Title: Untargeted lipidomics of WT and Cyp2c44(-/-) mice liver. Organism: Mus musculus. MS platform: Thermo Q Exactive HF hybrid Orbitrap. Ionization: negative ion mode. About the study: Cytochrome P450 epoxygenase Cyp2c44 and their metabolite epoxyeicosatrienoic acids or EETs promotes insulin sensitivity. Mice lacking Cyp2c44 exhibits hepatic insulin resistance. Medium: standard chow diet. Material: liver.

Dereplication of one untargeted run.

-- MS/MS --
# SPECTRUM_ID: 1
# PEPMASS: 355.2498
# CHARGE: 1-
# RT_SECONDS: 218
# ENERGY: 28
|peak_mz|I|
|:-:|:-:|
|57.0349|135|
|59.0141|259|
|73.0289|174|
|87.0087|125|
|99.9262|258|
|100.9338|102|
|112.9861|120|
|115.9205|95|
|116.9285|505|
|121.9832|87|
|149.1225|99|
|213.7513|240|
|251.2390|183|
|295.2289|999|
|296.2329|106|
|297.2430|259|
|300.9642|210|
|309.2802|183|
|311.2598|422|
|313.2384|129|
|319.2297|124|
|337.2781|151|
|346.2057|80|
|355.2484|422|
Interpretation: Composition C20H35O5-; not identified further. This ion alone may not settle the call. (p = 0.92).
Peaks: 355.2484 = C20H35O5- (precursor); 319.2297 = C20H31O3- loss of 2 H2O; 313.2384 = C18H33O4- loss of C2H2O; 311.2598 = C19H35O3- loss of CO2; 297.2430 = C18H33O3- loss of C2H2O2; 295.2289 = C18H31O3- loss of C2H4O2; 251.2390 = C17H31O-; 87.0087 = C3H3O3-; 73.0289 = C3H5O2-; 59.0141 = C2H3O2-; 57.0349 = C3H5O-

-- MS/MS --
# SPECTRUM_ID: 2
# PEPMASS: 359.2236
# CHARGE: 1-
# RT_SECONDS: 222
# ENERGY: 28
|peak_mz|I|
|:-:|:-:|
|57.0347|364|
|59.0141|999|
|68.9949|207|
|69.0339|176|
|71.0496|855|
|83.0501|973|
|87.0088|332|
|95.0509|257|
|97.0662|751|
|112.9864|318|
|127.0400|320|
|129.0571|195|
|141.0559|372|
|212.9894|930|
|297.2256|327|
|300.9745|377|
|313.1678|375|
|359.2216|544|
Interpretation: Composition C22H31O4-; not identified further. (p = 0.94).
Peaks: 359.2216 = C22H31O4- (precursor); 141.0559 = C7H9O3-; 127.0400 = C6H7O3-; 97.0662 = C6H9O-; 95.0509 = C6H7O-; 87.0088 = C3H3O3-; 83.0501 = C5H7O-; 71.0496 = C4H7O-; 69.0339 = C4H5O-; 59.0141 = C2H3O2-; 57.0347 = C3H5O-

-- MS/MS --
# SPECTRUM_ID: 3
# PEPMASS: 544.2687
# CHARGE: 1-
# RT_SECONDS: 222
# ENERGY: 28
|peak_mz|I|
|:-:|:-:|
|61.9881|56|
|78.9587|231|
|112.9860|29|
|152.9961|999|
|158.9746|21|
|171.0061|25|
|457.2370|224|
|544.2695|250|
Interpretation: Composition C26H43NO9P-; not identified further. Likely class: Glycerophospholipids. (p = 1.00).
Peaks: 544.2695 = C26H43NO9P- (precursor); 457.2370 = C23H38O7P- loss of C3H5NO2; 152.9961 = C3H6O5P-; 78.9587 = O3P-

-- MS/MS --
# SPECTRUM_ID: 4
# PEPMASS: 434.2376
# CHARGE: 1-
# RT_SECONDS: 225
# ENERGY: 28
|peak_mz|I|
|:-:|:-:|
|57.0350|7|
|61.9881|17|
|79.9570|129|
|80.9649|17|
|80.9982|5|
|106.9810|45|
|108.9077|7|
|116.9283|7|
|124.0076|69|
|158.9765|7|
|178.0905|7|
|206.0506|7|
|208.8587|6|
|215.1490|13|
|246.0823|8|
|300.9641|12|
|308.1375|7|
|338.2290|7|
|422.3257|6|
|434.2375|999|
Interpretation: Composition C24H36NO4S-; not identified further. Likely class: Fatty Acyls. (p = 0.98).
Peaks: 434.2375 = C24H36NO4S- (precursor); 178.0905 = C7H16NO2S-; 158.9765 = C5H3O4S-; 124.0076 = C2H6NO3S-; 106.9810 = C2H3O3S-; 80.9982 = C4HO2-; 80.9649 = HO3S-; 57.0350 = C3H5O-

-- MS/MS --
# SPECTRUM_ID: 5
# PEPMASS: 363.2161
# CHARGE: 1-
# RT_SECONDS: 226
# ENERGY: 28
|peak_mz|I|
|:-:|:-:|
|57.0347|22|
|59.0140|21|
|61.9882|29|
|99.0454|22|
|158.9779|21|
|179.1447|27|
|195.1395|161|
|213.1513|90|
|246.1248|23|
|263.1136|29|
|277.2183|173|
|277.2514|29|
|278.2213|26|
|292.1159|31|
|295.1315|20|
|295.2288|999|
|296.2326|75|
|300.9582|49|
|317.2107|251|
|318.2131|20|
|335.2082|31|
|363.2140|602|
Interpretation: Composition C19H32NaO5-; not identified further. Likely class: Fatty Acyls. This ion alone may not settle the call. (p = 0.97).
Peaks: 363.2140 = C19H32NaO5- (precursor); 317.2107 = C18H30NaO3- loss of CH2O2; 295.2288 = C18H31O3- loss of CHNaO2; 277.2183 = C18H29O2- loss of CH3NaO3; 195.1395 = C12H19O2-

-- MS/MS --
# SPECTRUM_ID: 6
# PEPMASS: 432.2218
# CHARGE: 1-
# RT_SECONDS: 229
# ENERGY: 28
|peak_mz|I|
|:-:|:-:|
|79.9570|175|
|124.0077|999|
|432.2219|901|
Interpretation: Formula only (level 4): C24H35NO4S, [M-H]-.
Peaks: 432.2219 = C24H34NO4S- (precursor); 124.0077 = C2H6NO3S-

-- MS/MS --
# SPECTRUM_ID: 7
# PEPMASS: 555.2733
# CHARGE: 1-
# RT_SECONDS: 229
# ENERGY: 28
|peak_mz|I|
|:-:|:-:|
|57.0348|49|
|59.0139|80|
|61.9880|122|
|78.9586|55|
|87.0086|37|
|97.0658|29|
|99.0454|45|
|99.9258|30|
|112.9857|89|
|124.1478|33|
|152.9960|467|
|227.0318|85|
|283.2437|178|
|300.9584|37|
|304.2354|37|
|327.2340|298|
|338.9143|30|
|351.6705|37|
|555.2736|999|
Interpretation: lysophosphatidylglycerol; LPG 22:6; C28H45O9P; [M-H]-.
Peaks: 555.2736 = C28H44O9P- (precursor); 327.2340 = C22H31O2-; 283.2437 = C21H31-; 152.9960 = C3H6O5P-; 99.0454 = C5H7O2-; 97.0658 = C6H9O-; 87.0086 = C3H3O3-; 78.9586 = O3P-; 59.0139 = C2H3O2-; 57.0348 = C3H5O-

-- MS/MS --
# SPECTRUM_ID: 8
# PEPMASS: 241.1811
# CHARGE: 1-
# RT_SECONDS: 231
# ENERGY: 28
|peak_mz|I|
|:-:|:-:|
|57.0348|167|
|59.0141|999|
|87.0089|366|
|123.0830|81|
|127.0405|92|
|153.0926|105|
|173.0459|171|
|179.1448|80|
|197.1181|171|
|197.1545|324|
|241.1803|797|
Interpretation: Composition C14H25O3-; not identified further. (p = 0.96).
Structure candidates for C14H26O3 [M-H]-, most likely first: Menthyl (R,S)-3-hydroxybutyrate, CC(O)CC(=O)OC1CC(C)CCC1C(C)C 0.34; none of these 0.66
Peaks: 241.1803 = C14H25O3- (precursor); 197.1545 = C12H21O2- loss of C2H4O; 197.1181 = C11H17O3- loss of C3H8; 179.1448 = C12H19O- loss of C2H6O2; 153.0926 = C9H13O2- loss of C5H12O; 127.0405 = C6H7O3-; 87.0089 = C3H3O3-; 59.0141 = C2H3O2-; 57.0348 = C3H5O-

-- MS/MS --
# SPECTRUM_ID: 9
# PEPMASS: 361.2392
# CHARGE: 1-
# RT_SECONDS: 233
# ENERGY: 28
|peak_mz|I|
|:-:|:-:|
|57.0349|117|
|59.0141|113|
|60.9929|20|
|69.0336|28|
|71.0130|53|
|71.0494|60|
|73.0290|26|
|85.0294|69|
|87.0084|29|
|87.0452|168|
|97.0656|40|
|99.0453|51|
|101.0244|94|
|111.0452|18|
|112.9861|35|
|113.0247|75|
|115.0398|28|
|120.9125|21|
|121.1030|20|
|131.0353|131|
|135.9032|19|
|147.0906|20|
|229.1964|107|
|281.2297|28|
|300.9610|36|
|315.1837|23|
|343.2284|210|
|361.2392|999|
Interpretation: Composition C22H33O4-; not identified further. (p = 1.00).
Peaks: 361.2392 = C22H33O4- (precursor); 343.2284 = C22H31O3- loss of H2O; 229.1964 = C17H25-; 131.0353 = C5H7O4-; 121.1030 = C9H13-; 115.0398 = C5H7O3-; 113.0247 = C5H5O3-; 111.0452 = C6H7O2-; 101.0244 = C4H5O3-; 99.0453 = C5H7O2-; 97.0656 = C6H9O-; 87.0452 = C4H7O2-; 87.0084 = C3H3O3-; 85.0294 = C4H5O2-; 73.0290 = C3H5O2-; 71.0494 = C4H7O-; 71.0130 = C3H3O2-; 60.9929 = CHO3-; 59.0141 = C2H3O2-; 57.0349 = C3H5O-

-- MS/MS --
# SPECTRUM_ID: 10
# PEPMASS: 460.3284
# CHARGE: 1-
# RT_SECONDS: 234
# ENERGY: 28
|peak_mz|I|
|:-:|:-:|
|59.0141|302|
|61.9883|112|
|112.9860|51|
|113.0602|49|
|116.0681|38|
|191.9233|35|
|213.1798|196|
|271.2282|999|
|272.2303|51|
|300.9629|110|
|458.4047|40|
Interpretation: Composition C24H46NO7-; not identified further. Likely class: Fatty Acyls. (p = 0.99).
Peaks: 271.2282 = C16H31O3-; 113.0602 = C6H9O2-; 59.0141 = C2H3O2-

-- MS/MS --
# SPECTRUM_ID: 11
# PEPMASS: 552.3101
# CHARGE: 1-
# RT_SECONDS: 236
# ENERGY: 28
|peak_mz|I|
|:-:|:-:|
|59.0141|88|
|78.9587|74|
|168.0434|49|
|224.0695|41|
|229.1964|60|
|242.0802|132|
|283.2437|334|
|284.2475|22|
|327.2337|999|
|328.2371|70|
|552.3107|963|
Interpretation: Composition C29H47NO7P-; not identified further. Likely class: Glycerophospholipids. (p = 0.97).
Peaks: 552.3107 = C29H47NO7P- (precursor); 327.2337 = C22H31O2-; 283.2437 = C21H31-; 242.0802 = C7H17NO6P-; 229.1964 = C17H25-; 224.0695 = C7H15NO5P-; 168.0434 = C4H11NO4P-; 78.9587 = O3P-; 59.0141 = C2H3O2-

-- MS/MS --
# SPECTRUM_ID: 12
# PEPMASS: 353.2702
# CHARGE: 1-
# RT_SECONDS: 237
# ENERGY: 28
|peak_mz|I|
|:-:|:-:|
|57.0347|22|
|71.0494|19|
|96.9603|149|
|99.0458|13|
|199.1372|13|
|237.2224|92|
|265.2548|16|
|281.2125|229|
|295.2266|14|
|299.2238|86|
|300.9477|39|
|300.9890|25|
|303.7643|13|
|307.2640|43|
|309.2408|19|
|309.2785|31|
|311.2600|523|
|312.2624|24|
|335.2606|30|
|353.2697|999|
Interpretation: Composition C21H37O4-; not identified further. (p = 1.00).
Peaks: 353.2697 = C21H37O4- (precursor); 335.2606 = C21H35O3- loss of H2O; 311.2600 = C19H35O3- loss of C2H2O; 307.2640 = C20H35O2- loss of CH2O2; 299.2238 = C17H31O4- loss of C4H6; 281.2125 = C17H29O3- loss of C4H8O; 237.2224 = C16H29O-; 57.0347 = C3H5O-

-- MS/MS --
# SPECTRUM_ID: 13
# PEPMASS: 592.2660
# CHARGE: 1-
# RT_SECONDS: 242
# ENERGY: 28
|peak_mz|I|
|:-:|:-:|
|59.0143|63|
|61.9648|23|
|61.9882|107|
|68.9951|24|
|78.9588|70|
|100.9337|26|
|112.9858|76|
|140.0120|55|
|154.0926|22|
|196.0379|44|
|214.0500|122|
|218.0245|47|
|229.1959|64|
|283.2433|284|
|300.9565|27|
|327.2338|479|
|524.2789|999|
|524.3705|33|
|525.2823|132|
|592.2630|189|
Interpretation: Composition C28H44NNaO9P-; not identified further. This ion alone may not settle the call. (p = 0.91).
Peaks: 592.2630 = C28H44NNaO9P- (precursor); 327.2338 = C22H31O2-; 283.2433 = C21H31-; 229.1959 = C17H25-; 112.9858 = C2H2NaO4-; 78.9588 = O3P-; 59.0143 = C2H3O2-

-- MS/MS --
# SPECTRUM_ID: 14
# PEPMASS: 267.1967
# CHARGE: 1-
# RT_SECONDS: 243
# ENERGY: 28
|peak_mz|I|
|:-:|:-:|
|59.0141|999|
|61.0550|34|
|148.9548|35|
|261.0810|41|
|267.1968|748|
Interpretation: Composition C16H27O3-; not identified further. (p = 0.98).
Peaks: 267.1968 = C16H27O3- (precursor); 59.0141 = C2H3O2-

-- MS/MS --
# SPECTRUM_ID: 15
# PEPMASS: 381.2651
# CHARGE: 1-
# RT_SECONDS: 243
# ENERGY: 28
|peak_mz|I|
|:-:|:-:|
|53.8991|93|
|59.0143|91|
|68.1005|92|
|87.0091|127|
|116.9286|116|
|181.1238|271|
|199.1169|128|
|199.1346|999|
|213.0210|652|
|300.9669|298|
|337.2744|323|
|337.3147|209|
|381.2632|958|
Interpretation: Composition C22H37O5-; not identified further. (p = 0.94).
Peaks: 381.2632 = C22H37O5- (precursor); 337.2744 = C21H37O3- loss of CO2; 199.1346 = C11H19O3-; 181.1238 = C11H17O2-; 87.0091 = C3H3O3-; 59.0143 = C2H3O2-

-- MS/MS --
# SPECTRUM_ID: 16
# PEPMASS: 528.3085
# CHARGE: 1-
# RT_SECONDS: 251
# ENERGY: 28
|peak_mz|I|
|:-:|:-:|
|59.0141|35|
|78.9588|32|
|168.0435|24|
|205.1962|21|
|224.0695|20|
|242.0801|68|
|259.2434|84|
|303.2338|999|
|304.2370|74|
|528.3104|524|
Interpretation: Likely formula C27H48NO7P ([M-H]-, ion C27H47NO7P-). Likely class: Glycerophospholipids. (p = 0.99).
Peaks: 528.3104 = C27H47NO7P- (precursor); 303.2338 = C20H31O2-; 259.2434 = C19H31-; 242.0801 = C7H17NO6P-

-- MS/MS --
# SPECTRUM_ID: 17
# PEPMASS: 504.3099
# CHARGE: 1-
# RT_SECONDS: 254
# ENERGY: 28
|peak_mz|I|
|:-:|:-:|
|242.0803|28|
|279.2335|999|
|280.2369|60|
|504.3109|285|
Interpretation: Likely formula C25H48NO7P ([M-H]-, ion C25H47NO7P-). Likely class: Glycerophospholipids. (p = 0.99).
Structure candidates for C25H48NO7P [M-H]-, most likely first: CCCCCC=CCC=CCCCCCCCC(=O)OCC(O)COP(=O)(O)OCCN(C)C (in silico) 0.13; CCCCCC=CCC=CCCCCCCCC(=O)OC(CO)COP(=O)(O)OCCN(C)C 0.13; none of these 0.74
Peaks: 504.3109 = C25H47NO7P- (precursor); 279.2335 = C18H31O2-

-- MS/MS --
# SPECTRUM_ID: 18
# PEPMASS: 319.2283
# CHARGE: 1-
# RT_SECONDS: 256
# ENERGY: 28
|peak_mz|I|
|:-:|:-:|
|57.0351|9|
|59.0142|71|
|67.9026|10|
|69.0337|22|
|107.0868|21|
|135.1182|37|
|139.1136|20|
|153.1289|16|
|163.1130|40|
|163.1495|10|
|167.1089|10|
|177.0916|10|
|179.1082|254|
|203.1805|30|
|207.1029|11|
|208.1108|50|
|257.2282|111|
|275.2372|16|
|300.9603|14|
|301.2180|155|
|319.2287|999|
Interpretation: Lipid FA 20:4;O (C20H32O3, [M-H]-), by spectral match. The places of the oxygens and of any double bond are not determined.
Peaks: 319.2287 = C20H31O3- (precursor); 301.2180 = C20H29O2- loss of H2O; 275.2372 = C19H31O- loss of CO2; 257.2282 = C19H29- loss of CH2O3; 208.1108 = C12H16O3-•; 207.1029 = C12H15O3-; 203.1805 = C15H23-; 179.1082 = C11H15O2-; 163.1495 = C12H19-; 163.1130 = C11H15O-; 153.1289 = C10H17O-; 139.1136 = C9H15O-; 135.1182 = C10H15-; 107.0868 = C8H11-; 69.0337 = C4H5O-; 59.0142 = C2H3O2-

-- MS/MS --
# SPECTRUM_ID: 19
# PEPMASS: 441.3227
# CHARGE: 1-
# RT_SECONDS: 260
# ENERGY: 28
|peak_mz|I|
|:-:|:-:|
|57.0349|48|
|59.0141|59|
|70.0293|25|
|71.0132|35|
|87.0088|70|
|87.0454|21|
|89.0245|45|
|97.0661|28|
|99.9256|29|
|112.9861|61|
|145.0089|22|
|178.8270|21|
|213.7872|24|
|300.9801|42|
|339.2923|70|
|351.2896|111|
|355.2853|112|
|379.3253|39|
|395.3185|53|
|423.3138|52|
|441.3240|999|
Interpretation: Composition C25H45O6-; not identified further. (p = 0.98).
Peaks: 441.3240 = C25H45O6- (precursor); 423.3138 = C25H43O5- loss of H2O; 395.3185 = C24H43O4- loss of CH2O2; 355.2853 = C21H39O4- loss of C4H6O2; 351.2896 = C22H39O3- loss of C3H6O3; 339.2923 = C21H39O3-; 97.0661 = C6H9O-; 89.0245 = C3H5O3-; 87.0454 = C4H7O2-; 87.0088 = C3H3O3-; 71.0132 = C3H3O2-; 59.0141 = C2H3O2-; 57.0349 = C3H5O-

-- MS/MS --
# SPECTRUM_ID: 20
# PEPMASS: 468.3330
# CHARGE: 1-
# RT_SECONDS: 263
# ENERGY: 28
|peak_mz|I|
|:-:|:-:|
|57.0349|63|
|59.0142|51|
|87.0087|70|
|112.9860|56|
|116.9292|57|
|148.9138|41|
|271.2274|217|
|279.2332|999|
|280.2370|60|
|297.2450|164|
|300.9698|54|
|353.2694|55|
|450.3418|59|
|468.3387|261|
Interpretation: C26H46NO6- fits the precursor and fragments; [M-H]- of C26H47NO6. Structure not assigned.
Peaks: 468.3387 = C26H46NO6- (precursor); 353.2694 = C21H37O4-; 297.2450 = C18H33O3-; 279.2332 = C18H31O2-; 271.2274 = C16H31O3-; 87.0087 = C3H3O3-; 59.0142 = C2H3O2-; 57.0349 = C3H5O-
